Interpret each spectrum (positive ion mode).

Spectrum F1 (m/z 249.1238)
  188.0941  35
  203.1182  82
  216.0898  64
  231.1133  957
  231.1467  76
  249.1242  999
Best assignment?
Peaks explained: 231.1133 C13H15N2O2+, 203.1182 C12H15N2O+. Likely formula C13H16N2O3 ([M+H]+, ion C13H17N2O3+). (p = 0.91). RT = 0.7 min.
Structure candidates for C13H16N2O3 [M+H]+, most likely first: Cc1c(N)c(O)c2c(C)c3n(c2c1O)CCC3O (5%); Cc1c(CO)c2c(n1C)C(=O)C=C(N(C)C)C2=O (5%); CC1=C(N2CC2)C(=O)C(CCO)=C(N2CC2)C1=O (3%); other (87%)

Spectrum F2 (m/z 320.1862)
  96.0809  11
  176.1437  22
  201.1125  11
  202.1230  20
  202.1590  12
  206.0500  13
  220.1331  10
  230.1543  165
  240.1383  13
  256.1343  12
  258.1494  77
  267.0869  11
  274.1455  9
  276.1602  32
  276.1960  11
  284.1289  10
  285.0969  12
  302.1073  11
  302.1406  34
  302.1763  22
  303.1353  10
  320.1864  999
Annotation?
Best ion formula, uncertain: C18H26NO4+. (p = 0.85). RT = 0.7 min

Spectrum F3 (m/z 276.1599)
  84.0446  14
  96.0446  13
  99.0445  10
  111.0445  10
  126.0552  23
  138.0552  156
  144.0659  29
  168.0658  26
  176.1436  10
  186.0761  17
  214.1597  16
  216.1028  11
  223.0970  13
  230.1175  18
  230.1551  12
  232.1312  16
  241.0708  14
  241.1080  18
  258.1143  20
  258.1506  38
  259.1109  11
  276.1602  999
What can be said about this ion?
Peaks explained: 168.0658 C8H10NO3+, 144.0659 C6H10NO3+, 138.0552 C7H8NO2+, 126.0552 C6H8NO2+. Ion formula C16H22NO3+; adduct and structure open. (p = 0.91). RT = 0.8 min

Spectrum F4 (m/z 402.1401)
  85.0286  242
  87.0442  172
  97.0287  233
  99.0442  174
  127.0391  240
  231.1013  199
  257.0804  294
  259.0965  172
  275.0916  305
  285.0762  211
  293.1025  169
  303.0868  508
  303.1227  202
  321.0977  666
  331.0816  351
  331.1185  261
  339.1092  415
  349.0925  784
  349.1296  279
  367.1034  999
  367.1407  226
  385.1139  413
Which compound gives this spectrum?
Likely formula C17H20O10 ([M+NH4]+, ion C17H24NO10+). (p = 0.99). RT = 0.8 min

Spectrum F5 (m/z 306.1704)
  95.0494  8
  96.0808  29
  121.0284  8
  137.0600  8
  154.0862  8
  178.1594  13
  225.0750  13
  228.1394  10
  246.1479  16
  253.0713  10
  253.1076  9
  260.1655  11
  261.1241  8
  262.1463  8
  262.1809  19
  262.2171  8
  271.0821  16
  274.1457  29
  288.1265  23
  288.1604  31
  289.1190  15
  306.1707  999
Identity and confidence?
Ion formula C17H24NO4+; adduct and structure open. (p = 0.98). RT = 0.8 min.
Structure candidates for C17H23NO4 [M+H]+, most likely first: COC1CC=C2CCN3CCCC4(O)COC(=O)C=C4C23C1 (6%); COC1CC=C2CCN3CCCC4(CO)OC(=O)C=C4C23C1 (5%); other (89%)

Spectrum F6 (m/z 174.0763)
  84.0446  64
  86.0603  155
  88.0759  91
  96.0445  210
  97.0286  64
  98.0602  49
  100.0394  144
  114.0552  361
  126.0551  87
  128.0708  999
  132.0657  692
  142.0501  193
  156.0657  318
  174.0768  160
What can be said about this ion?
Likely formula C7H11NO4 ([M+H]+, ion C7H12NO4+). Likely class: Carboxylic acids and derivatives. (p = 0.99). RT = 0.8 min

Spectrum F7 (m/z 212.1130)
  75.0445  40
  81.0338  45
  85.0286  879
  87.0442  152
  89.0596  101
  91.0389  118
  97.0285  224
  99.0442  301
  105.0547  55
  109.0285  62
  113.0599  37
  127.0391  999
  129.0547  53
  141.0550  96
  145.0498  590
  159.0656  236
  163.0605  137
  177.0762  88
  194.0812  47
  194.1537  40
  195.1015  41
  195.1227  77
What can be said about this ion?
Likely formula C7H14O6 ([M+NH4]+, ion C7H18NO6+). (p = 0.99). RT = 0.9 min

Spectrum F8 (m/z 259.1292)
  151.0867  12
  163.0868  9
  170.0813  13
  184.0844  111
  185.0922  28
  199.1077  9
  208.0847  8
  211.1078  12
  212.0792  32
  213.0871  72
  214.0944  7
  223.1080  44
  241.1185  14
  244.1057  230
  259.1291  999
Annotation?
Likely formula C11H18N2O5 ([M+H]+, ion C11H19N2O5+). (p = 1.00). RT = 0.9 min.
Structure candidates for C11H18N2O5 [M+H]+, most likely first: aplysiapalythine C, CN=C1CC(O)(CO)CC(NCC(=O)O)=C1OC (29%); COC1=C(NC=C(O)CO)CC(O)(CO)CC1=N (in silico) (6%); other (65%)

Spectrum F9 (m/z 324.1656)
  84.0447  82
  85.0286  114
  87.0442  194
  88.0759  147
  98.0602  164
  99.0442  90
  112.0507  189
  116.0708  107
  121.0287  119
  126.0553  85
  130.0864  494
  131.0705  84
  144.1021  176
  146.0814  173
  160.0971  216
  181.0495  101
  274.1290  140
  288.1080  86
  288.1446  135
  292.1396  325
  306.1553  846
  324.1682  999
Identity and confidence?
No confident match or formula. RT = 0.9 min

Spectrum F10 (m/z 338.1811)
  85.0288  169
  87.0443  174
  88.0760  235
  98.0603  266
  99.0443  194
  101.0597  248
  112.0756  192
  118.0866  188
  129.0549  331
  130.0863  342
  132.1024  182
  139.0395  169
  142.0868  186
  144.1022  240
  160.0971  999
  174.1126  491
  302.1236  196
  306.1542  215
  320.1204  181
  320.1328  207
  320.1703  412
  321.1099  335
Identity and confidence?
Main product ions: 174.1126 C8H16NO3+, 160.0971 C7H14NO3+. Ion formula C14H28NO8+; adduct and structure open. (p = 0.99). RT = 0.9 min

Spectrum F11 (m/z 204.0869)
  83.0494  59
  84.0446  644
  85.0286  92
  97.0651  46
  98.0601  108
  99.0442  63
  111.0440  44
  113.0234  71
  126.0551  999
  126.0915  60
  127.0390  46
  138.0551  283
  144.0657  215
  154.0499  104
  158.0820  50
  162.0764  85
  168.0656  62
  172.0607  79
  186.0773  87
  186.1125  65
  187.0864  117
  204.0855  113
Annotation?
Ion formula C8H14NO5+; adduct and structure open. May be an in-source fragment. (p = 1.00). RT = 0.9 min

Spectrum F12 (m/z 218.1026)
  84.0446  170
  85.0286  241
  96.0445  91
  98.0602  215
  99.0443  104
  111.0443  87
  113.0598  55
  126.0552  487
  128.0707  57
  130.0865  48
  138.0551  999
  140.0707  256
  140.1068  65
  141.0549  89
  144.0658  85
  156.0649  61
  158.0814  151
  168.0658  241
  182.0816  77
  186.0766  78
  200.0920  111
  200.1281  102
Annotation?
Fragment formulas: 168.0658 C8H10NO3+, 140.0707 C7H10NO2+, 138.0551 C7H8NO2+, 126.0552 C6H8NO2+. Ion formula C9H16NO5+; adduct and structure open. (p = 1.00). RT = 0.9 min

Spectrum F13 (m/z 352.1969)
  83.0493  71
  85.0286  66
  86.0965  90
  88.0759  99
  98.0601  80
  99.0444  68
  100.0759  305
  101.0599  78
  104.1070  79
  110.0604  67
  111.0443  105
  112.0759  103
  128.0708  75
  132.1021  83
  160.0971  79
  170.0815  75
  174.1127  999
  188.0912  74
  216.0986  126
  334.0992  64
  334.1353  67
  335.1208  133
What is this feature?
Main product ions: 174.1127 C8H16NO3+, 112.0759 C6H10NO+, 111.0443 C6H7O2+, 100.0759 C5H10NO+, 88.0759 C4H10NO+, 86.0965 C5H12N+. Ion formula C15H30NO8+; adduct and structure open. Likely class: Organooxygen compounds. (p = 1.00). RT = 1.0 min

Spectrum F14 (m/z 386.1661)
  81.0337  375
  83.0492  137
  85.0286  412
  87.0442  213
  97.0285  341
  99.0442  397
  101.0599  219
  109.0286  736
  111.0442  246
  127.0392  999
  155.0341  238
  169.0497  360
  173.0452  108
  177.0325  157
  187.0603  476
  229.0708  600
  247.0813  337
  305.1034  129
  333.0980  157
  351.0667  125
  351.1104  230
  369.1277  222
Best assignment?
Likely formula C14H24O11 ([M+NH4]+, ion C14H28NO11+). (p = 0.97). RT = 1.0 min

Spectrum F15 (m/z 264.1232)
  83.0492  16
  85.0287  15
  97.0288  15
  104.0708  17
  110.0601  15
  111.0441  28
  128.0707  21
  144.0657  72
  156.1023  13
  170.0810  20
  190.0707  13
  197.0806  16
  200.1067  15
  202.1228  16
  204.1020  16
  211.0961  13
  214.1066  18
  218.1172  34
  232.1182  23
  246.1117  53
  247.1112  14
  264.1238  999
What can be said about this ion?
Main product ions: 218.1172 C13H16NO2+, 144.0657 C6H10NO3+, 111.0441 C6H7O2+. Ion formula C14H18NO4+; adduct and structure open. (p = 1.00). RT = 1.0 min

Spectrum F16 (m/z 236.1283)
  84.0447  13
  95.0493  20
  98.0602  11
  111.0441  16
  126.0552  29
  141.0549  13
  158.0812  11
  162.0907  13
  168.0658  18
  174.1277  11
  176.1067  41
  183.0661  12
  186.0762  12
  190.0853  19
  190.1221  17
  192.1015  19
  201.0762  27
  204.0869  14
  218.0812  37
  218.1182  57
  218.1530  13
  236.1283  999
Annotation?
Ion formula C13H18NO3+; adduct and structure open. (p = 1.00). RT = 1.0 min

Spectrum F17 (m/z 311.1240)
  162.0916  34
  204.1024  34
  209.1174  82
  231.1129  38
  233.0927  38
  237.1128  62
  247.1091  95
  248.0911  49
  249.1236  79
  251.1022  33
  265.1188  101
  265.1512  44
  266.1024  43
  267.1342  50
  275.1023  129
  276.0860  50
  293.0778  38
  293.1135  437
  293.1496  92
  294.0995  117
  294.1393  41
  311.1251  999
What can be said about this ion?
Likely formula C14H18N2O6 ([M+H]+, ion C14H19N2O6+). (p = 0.85). RT = 1.0 min

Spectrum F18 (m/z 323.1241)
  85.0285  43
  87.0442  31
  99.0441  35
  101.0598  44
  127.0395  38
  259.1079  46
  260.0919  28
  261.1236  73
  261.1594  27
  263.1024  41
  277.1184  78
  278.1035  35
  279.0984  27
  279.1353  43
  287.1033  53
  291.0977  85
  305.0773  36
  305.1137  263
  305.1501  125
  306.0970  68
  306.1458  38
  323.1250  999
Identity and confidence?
Ion formula C15H19N2O6+; adduct and structure open. (p = 0.97). RT = 1.0 min

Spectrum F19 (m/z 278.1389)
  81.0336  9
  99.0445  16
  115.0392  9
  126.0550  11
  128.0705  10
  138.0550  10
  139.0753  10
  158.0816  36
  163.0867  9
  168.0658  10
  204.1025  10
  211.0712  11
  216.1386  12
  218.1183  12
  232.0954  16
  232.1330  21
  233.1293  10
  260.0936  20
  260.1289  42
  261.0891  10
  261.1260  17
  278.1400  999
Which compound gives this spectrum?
Ion formula C15H20NO4+; adduct and structure open. (p = 1.00). RT = 1.0 min

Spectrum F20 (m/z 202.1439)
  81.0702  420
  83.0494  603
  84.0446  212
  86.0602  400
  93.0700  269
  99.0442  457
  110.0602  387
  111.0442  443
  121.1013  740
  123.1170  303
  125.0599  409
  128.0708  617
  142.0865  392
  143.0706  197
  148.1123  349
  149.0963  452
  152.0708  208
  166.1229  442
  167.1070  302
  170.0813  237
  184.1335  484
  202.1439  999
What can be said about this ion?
Ion formula C10H20NO3+; adduct and structure open. (p = 0.99). RT = 1.1 min

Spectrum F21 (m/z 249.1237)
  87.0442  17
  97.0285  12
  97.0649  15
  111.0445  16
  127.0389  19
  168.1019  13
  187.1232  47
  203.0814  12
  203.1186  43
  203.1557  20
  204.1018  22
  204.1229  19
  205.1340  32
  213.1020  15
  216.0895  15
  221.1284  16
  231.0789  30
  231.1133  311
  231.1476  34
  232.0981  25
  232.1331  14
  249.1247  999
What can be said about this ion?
Ion formula C13H17N2O3+; adduct and structure open. (p = 0.99). RT = 1.1 min

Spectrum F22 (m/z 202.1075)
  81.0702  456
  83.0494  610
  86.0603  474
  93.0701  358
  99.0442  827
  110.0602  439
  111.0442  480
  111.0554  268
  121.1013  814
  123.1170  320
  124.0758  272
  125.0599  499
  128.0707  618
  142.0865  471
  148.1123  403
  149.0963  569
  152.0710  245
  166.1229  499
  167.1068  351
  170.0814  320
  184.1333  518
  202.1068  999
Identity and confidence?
Assigned ions: 128.0707 C6H10NO2+, 125.0599 C7H9O2+, 99.0442 C5H7O2+, 83.0494 C5H7O+. Ion formula C9H16NO4+; adduct and structure open. (p = 0.99). RT = 1.1 min

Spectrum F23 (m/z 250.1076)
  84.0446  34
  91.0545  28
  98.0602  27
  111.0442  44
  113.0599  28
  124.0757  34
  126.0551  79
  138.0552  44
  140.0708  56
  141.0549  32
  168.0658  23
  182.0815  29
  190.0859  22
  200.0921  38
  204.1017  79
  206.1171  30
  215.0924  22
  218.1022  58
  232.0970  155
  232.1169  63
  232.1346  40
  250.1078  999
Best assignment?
Ion formula C13H16NO4+; adduct and structure open. (p = 0.99). RT = 1.1 min

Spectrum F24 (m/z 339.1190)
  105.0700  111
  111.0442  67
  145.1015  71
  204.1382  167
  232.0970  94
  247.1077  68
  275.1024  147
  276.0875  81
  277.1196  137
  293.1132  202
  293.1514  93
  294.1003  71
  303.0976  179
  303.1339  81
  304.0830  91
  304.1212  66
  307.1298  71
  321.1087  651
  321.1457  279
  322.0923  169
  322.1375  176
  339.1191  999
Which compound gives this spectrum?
Ion formula C15H19N2O7+; adduct and structure open. (p = 0.97). RT = 1.1 min

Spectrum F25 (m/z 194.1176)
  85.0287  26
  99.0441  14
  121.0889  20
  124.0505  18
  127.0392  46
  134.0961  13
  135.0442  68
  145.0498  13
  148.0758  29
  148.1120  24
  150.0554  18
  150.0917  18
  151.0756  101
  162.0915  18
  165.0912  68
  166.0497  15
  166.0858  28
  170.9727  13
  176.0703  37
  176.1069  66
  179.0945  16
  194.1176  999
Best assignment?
Best formula C11H15NO2 as [M+H]+; not identified further. RT = 1.1 min

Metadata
Source given for the study: Ocean Environmental Samples
Mass spectrometer: Q Exactive
Method: Q Exactive LC-MS
Dataset: 220420 PlumesBlooms EnvMetabOrbi
Keywords: Ocean
